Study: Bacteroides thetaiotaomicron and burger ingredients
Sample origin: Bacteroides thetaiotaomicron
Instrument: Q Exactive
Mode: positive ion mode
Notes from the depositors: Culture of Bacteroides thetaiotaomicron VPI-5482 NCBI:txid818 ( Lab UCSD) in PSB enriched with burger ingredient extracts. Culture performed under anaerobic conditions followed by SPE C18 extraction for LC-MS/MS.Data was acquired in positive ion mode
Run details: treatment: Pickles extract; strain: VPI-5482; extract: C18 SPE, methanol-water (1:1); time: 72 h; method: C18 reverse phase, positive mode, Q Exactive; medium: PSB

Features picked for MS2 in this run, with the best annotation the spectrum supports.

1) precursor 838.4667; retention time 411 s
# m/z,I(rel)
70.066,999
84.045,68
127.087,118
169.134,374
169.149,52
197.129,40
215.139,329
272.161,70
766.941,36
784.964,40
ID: Ion C38H64N9O12+, likely [M+NH4]+ of C38H60N8O12; structure open. (p = 0.90).
Peak formulas, by exact mass: 272.161 C12H22N3O4+; 215.139 C10H19N2O3+; 197.129 C10H17N2O2+; 169.134 C9H17N2O+; 127.087 C6H11N2O+; 84.045 C4H6NO+; 70.066 C4H8N+
Candidates for C38H60N8O12 [M+NH4]+, with the chance of each: 0.21 CC(C)CC(NC(=O)C(NC(=O)C1CCCN1C(=O)C(CCC(=O)O)NC(=O)C1CCC(=O)N1)C(C)C)C(=O)NCC(=O)N1CCCC1C(=O)NC(C(=O)O)C(C)C (in silico); 0.79 something else

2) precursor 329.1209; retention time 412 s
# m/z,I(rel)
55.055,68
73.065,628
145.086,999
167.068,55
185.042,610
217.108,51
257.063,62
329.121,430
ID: Ion C13H22NaO8+, likely [M+Na]+ of C13H22O8; structure open. (p = 0.93).
Peak formulas, by exact mass: 329.121 precursor; 257.063 C9H14NaO7+ (loss of C4H8O); 217.108 C10H17O5+; 185.042 C6H10NaO5+; 167.068 C7H12NaO3+; 145.086 C7H13O3+; 73.065 C4H9O+; 55.055 C4H7+

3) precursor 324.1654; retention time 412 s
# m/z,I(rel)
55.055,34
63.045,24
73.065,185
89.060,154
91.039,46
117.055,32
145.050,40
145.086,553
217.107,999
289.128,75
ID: Ion formula C13H26NO8+; adduct and structure open. (p = 0.98).
Peak formulas, by exact mass: 289.128 C13H21O7+ (loss of H2O + NH3); 217.107 C10H17O5+; 145.086 C7H13O3+; 91.039 C3H7O3+; 89.060 C4H9O2+; 73.065 C4H9O+

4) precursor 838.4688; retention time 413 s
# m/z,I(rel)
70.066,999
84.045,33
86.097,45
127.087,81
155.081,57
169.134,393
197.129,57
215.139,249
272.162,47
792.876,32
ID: Ion C38H64N9O12+, likely [M+NH4]+ of C38H60N8O12; structure open. (p = 0.91).
Peak formulas, by exact mass: 272.162 C13H18N7+; 215.139 C10H19N2O3+; 197.129 C10H17N2O2+; 169.134 C9H17N2O+; 155.081 C7H11N2O2+; 127.087 C6H11N2O+; 86.097 C5H12N+; 70.066 C4H8N+
Candidates for C38H60N8O12 [M+NH4]+, with the chance of each: 0.21 CC(C)CC(NC(=O)C(NC(=O)C1CCCN1C(=O)C(CCC(=O)O)NC(=O)C1CCC(=O)N1)C(C)C)C(=O)NCC(=O)N1CCCC1C(=O)NC(C(=O)O)C(C)C (in silico); 0.79 something else

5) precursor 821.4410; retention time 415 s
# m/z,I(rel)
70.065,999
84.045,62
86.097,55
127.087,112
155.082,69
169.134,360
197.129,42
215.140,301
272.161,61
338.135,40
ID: Ion formula C38H61N8O12+; adduct and structure open. Likely class: Polypeptides. (p = 0.97).
Peak formulas, by exact mass: 338.135 C15H20N3O6+; 215.140 C10H19N2O3+; 197.129 C10H17N2O2+; 169.134 C9H17N2O+; 155.082 C7H11N2O2+; 127.087 C6H11N2O+; 86.097 C5H12N+; 84.045 C4H6NO+; 70.065 C4H8N+

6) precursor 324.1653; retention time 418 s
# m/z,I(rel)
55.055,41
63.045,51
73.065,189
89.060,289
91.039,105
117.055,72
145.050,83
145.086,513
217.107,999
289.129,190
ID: Ion C13H26NO8+, likely [M+NH4]+ of C13H22O8; structure open. (p = 0.98).
Peak formulas, by exact mass: 289.129 C13H21O7+ (loss of H2O + NH3); 217.107 C10H17O5+; 145.086 C7H13O3+; 145.050 C6H9O4+; 117.055 C5H9O3+; 91.039 C3H7O3+; 89.060 C4H9O2+; 73.065 C4H9O+; 63.045 C2H7O2+; 55.055 C4H7+

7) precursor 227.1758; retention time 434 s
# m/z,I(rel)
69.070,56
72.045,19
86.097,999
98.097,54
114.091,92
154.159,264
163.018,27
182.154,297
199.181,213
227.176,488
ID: Ion formula C12H23N2O2+; adduct and structure open. Likely class: Carboxylic acids and derivatives. (p = 1.00).
Peak formulas, by exact mass: 227.176 precursor; 199.181 C11H23N2O+ (loss of CO); 182.154 C11H20NO+ (loss of CH3NO); 154.159 C10H20N+ (loss of C2H3NO2); 114.091 C6H12NO+; 98.097 C6H12N+; 86.097 C5H12N+; 69.070 C5H9+

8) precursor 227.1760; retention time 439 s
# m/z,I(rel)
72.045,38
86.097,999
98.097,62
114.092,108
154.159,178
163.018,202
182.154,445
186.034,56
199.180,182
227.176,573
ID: Ion formula C12H23N2O2+; adduct and structure open. Likely class: Carboxylic acids and derivatives. (p = 1.00).
Peak formulas, by exact mass: 227.176 precursor; 199.180 C11H23N2O+ (loss of CO); 182.154 C11H20NO+ (loss of CH3NO); 154.159 C10H20N+ (loss of C2H3NO2); 114.092 C6H12NO+; 98.097 C6H12N+; 86.097 C5H12N+

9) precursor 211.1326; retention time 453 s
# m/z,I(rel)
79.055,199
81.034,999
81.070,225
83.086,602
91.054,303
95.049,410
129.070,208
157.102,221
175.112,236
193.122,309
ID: Ion formula C12H19O3+; adduct and structure open. (p = 1.00).
Peak formulas, by exact mass: 193.122 C12H17O2+ (loss of H2O); 175.112 C12H15O+ (loss of 2 H2O); 157.102 C12H13+ (loss of 3 H2O); 129.070 C10H9+ (loss of C2H10O3); 95.049 C6H7O+; 91.054 C7H7+; 83.086 C6H11+; 81.070 C6H9+; 81.034 C5H5O+; 79.055 C6H7+
Candidates for C12H18O3 [M+H]+, with the chance of each: 0.29 2-furan-octanoic acid, O=C(O)CCCCCCCc1ccco1; 0.71 something else

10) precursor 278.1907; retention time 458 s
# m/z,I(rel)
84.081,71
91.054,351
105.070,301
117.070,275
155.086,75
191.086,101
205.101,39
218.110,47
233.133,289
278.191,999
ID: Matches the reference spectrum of Amitriptyline. Formula C20H23N, ion [M+H]+, structure CN(C)CCC=C1c2ccccc2CCc2ccccc21. Compound class: Dibenzocycloheptenes.
Peak formulas, by exact mass: 278.191 precursor; 233.133 C18H17+ (loss of C2H7N); 218.110 C17H14+•; 205.101 C16H13+ (piece *C=C1c2ccccc2CCc2ccccc21); 191.086 C15H11+ (loss of C5H13N); 155.086 C12H11+; 117.070 C9H9+; 105.070 C8H9+; 91.054 C7H7+ benzyl/tropylium; 84.081 C5H10N+

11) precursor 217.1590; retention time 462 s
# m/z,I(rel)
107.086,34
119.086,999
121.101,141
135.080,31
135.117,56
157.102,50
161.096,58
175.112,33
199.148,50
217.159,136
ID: Ion formula C15H21O+; adduct and structure open. Likely class: Prenol lipids. (p = 1.00).
Peak formulas, by exact mass: 217.159 precursor; 199.148 C15H19+ (loss of H2O); 161.096 C11H13O+ (loss of C4H8); 157.102 C12H13+ (loss of C3H8O); 135.117 C10H15+ (loss of C5H6O); 121.101 C9H13+ (loss of C6H8O); 119.086 C9H11+ (loss of C6H10O)

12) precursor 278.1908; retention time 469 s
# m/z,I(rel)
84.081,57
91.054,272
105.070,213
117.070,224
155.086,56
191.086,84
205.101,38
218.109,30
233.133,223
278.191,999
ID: [M+H]+ of Amitriptyline (C20H23N); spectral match. CN(C)CCC=C1c2ccccc2CCc2ccccc21. Compound class: Dibenzocycloheptenes.
Peak formulas, by exact mass: 278.191 precursor; 233.133 C18H17+ (loss of C2H7N); 218.109 C17H14+•; 205.101 C16H13+ (piece *C=C1c2ccccc2CCc2ccccc21); 191.086 C15H11+ (loss of C5H13N); 155.086 C12H11+; 117.070 C9H9+; 105.070 C8H9+; 91.054 C7H7+ benzyl/tropylium; 84.081 C5H10N+

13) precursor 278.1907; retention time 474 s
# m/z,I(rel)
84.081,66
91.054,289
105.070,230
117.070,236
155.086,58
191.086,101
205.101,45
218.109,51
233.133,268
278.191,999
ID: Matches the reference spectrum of Amitriptyline. Formula C20H23N, ion [M+H]+, structure c12ccccc1CCc1ccccc1C2=CCCN(C)C. Class: Benzenoids / Dibenzocycloheptenes.
Peak formulas, by exact mass: 278.191 precursor; 233.133 C18H17+ (loss of C2H7N); 218.109 C17H14+•; 205.101 C16H13+ (piece *C=C1c2ccccc2CCc2ccccc21); 191.086 C15H11+ (loss of C5H13N); 155.086 C12H11+; 117.070 C9H9+; 105.070 C8H9+; 91.054 C7H7+ benzyl/tropylium; 84.081 C5H10N+

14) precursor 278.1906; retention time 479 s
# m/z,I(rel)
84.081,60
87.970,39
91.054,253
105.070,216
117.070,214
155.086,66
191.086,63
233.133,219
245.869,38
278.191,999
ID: Ion formula C20H24N+; adduct and structure open. Likely class: Dibenzocycloheptenes. (p = 1.00).
Peak formulas, by exact mass: 278.191 precursor; 233.133 C18H17+ (loss of C2H7N); 191.086 C15H11+ (loss of C5H13N); 155.086 C12H11+; 117.070 C9H9+; 105.070 C8H9+; 91.054 C7H7+; 84.081 C5H10N+

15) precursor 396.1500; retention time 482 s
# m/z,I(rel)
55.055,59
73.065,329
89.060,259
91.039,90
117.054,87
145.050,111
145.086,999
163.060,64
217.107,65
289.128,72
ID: Ion formula C15H26NO11+; adduct and structure open. (p = 0.92).
Peak formulas, by exact mass: 289.128 C13H21O7+; 217.107 C10H17O5+; 163.060 C6H11O5+; 145.086 C7H13O3+; 145.050 C6H9O4+; 117.054 C5H9O3+; 91.039 C3H7O3+; 89.060 C4H9O2+; 73.065 C4H9O+; 55.055 C4H7+

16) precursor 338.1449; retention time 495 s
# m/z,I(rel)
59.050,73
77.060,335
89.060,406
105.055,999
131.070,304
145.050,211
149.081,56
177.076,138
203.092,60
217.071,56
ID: Tentative composition C13H24NO9+. (p = 0.72).
Peak formulas, by exact mass: 217.071 C9H13O6+; 203.092 C9H15O5+; 177.076 C7H13O5+; 149.081 C6H13O4+; 145.050 C6H9O4+; 131.070 C6H11O3+; 105.055 C4H9O3+; 89.060 C4H9O2+; 77.060 C3H9O2+; 59.050 C3H7O+

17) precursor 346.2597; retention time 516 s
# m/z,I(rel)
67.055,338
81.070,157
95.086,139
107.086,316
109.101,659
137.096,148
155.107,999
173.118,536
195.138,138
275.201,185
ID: Ion C18H36NO5+, likely [M+NH4]+ of C18H32O5; structure open. Likely class: Fatty Acyls. (p = 0.97).
Peak formulas, by exact mass: 275.201 C18H27O2+ (loss of H9NO3); 173.118 C9H17O3+; 155.107 C9H15O2+; 137.096 C9H13O+; 109.101 C8H13+; 107.086 C8H11+; 95.086 C7H11+; 81.070 C6H9+; 67.055 C5H7+

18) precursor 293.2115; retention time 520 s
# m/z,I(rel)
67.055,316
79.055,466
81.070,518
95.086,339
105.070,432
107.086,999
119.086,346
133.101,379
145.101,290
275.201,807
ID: Ion formula C18H29O3+; adduct and structure open. Likely class: Fatty Acyls. (p = 1.00).
Peak formulas, by exact mass: 275.201 C18H27O2+ (loss of H2O); 145.101 C11H13+; 133.101 C10H13+; 119.086 C9H11+; 107.086 C8H11+; 105.070 C8H9+; 95.086 C7H11+; 81.070 C6H9+; 79.055 C6H7+; 67.055 C5H7+

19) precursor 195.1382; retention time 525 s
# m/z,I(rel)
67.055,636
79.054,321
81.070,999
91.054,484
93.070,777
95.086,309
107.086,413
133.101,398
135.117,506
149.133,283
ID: Ion formula C12H19O2+; adduct and structure open. (p = 1.00).
Peak formulas, by exact mass: 149.133 C11H17+ (loss of CH2O2); 135.117 C10H15+ (loss of C2H4O2); 133.101 C10H13+ (loss of C2H6O2); 107.086 C8H11+ (loss of C4H8O2); 95.086 C7H11+; 93.070 C7H9+; 91.054 C7H7+; 81.070 C6H9+; 79.054 C6H7+; 67.055 C5H7+

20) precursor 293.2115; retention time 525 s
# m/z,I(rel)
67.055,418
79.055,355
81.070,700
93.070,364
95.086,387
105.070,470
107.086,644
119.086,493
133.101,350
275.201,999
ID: Ion formula C18H29O3+; adduct and structure open. Likely class: Fatty Acyls. (p = 1.00).
Peak formulas, by exact mass: 275.201 C18H27O2+ (loss of H2O); 133.101 C10H13+; 119.086 C9H11+; 107.086 C8H11+; 105.070 C8H9+; 95.086 C7H11+; 93.070 C7H9+; 81.070 C6H9+; 79.055 C6H7+; 67.055 C5H7+

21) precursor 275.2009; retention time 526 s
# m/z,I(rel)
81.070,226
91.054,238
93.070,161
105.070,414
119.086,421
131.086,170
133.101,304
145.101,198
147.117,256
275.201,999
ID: Ion formula C18H27O2+; adduct and structure open. Likely class: Fatty Acyls. (p = 1.00).
Peak formulas, by exact mass: 275.201 precursor; 147.117 C11H15+; 145.101 C11H13+; 133.101 C10H13+; 131.086 C10H11+; 119.086 C9H11+; 105.070 C8H9+; 93.070 C7H9+; 91.054 C7H7+; 81.070 C6H9+

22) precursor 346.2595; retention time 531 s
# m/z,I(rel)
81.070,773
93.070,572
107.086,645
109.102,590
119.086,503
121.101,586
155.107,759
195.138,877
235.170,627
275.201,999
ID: Ion C18H36NO5+, likely [M+NH4]+ of C18H32O5; structure open. Likely class: Fatty Acyls. (p = 0.96).
Peak formulas, by exact mass: 275.201 C18H27O2+ (loss of H9NO3); 235.170 C15H23O2+; 155.107 C9H15O2+; 121.101 C9H13+; 119.086 C9H11+; 109.102 C8H13+; 107.086 C8H11+; 93.070 C7H9+; 81.070 C6H9+

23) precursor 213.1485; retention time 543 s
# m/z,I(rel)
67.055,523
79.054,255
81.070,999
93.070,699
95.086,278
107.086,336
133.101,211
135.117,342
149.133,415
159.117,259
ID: Ion formula C12H21O3+; adduct and structure open. (p = 1.00).
Peak formulas, by exact mass: 159.117 C12H15+ (loss of 3 H2O); 149.133 C11H17+ (loss of CH2O2 + H2O); 135.117 C10H15+ (loss of C2H6O3); 133.101 C10H13+ (loss of C2H8O3); 107.086 C8H11+; 95.086 C7H11+; 93.070 C7H9+; 81.070 C6H9+; 79.054 C6H7+; 67.055 C5H7+

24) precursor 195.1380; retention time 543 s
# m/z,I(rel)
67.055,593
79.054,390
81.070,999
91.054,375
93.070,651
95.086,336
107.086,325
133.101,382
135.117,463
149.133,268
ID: Ion formula C12H19O2+; adduct and structure open. (p = 1.00).
Peak formulas, by exact mass: 149.133 C11H17+ (loss of CH2O2); 135.117 C10H15+ (loss of C2H4O2); 133.101 C10H13+ (loss of C2H6O2); 107.086 C8H11+ (loss of C4H8O2); 95.086 C7H11+; 93.070 C7H9+; 91.054 C7H7+; 81.070 C6H9+; 79.054 C6H7+; 67.055 C5H7+

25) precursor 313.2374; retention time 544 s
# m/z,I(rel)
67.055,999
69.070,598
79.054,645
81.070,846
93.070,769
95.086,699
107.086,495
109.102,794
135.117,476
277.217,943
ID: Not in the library, but it fragments like FA 18:2;O offset by +15.9949 = +O. 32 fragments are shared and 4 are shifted. So [M+H]+ of C18H32O4. Most simply an extra oxygen (hydroxylated or oxidized form), position undetermined. The formula is firmer than the structure.
Peak formulas, by exact mass: 277.217 C18H29O2+ (loss of 2 H2O); 135.117 C10H15+; 109.102 C8H13+; 107.086 C8H11+; 95.086 C7H11+; 93.070 C7H9+; 81.070 C6H9+; 79.054 C6H7+; 69.070 C5H9+; 67.055 C5H7+

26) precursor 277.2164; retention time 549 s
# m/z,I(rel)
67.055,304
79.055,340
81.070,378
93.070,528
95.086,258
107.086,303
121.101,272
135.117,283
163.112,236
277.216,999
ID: Ion formula C18H29O2+; adduct and structure open. (p = 1.00).
Peak formulas, by exact mass: 277.216 precursor; 163.112 C11H15O+; 135.117 C10H15+; 121.101 C9H13+; 107.086 C8H11+; 95.086 C7H11+; 93.070 C7H9+; 81.070 C6H9+; 79.055 C6H7+; 67.055 C5H7+

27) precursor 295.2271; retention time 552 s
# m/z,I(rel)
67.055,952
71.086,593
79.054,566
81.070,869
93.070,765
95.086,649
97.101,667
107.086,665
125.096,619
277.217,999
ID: Ion formula C18H31O3+; adduct and structure open. (p = 1.00).
Peak formulas, by exact mass: 277.217 C18H29O2+ (loss of H2O); 125.096 C8H13O+; 107.086 C8H11+; 97.101 C7H13+; 95.086 C7H11+; 93.070 C7H9+; 81.070 C6H9+; 79.054 C6H7+; 71.086 C5H11+; 67.055 C5H7+

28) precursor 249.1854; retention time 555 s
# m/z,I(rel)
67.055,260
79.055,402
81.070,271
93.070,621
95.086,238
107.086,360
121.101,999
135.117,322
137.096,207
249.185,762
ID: Ion formula C16H25O2+; adduct and structure open. (p = 1.00).
Peak formulas, by exact mass: 249.185 precursor; 137.096 C9H13O+; 135.117 C10H15+; 121.101 C9H13+; 107.086 C8H11+; 95.086 C7H11+; 93.070 C7H9+; 81.070 C6H9+; 79.055 C6H7+; 67.055 C5H7+

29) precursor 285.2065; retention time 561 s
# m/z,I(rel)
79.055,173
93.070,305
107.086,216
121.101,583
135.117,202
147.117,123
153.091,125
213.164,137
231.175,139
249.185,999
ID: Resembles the [M+H-H2O]+ spectrum of FA 18:2;O3 (m/z 311.2217); the precursor differs by -C2H2. (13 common, 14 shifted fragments) That gives C16H29O4+. The link is tentative.
Peak formulas, by exact mass: 249.185 C16H25O2+ (loss of 2 H2O); 231.175 C16H23O+ (loss of 3 H2O); 213.164 C16H21+ (loss of H8O4); 147.117 C11H15+; 135.117 C10H15+; 121.101 C9H13+; 107.086 C8H11+; 93.070 C7H9+; 79.055 C6H7+

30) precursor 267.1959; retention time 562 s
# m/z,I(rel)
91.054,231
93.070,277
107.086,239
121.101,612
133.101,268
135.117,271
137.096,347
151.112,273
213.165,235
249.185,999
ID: Ion formula C16H27O3+; adduct and structure open. (p = 1.00).
Peak formulas, by exact mass: 249.185 C16H25O2+ (loss of H2O); 213.165 C16H21+ (loss of 3 H2O); 151.112 C10H15O+; 137.096 C9H13O+; 135.117 C10H15+; 133.101 C10H13+; 121.101 C9H13+; 107.086 C8H11+; 93.070 C7H9+; 91.054 C7H7+
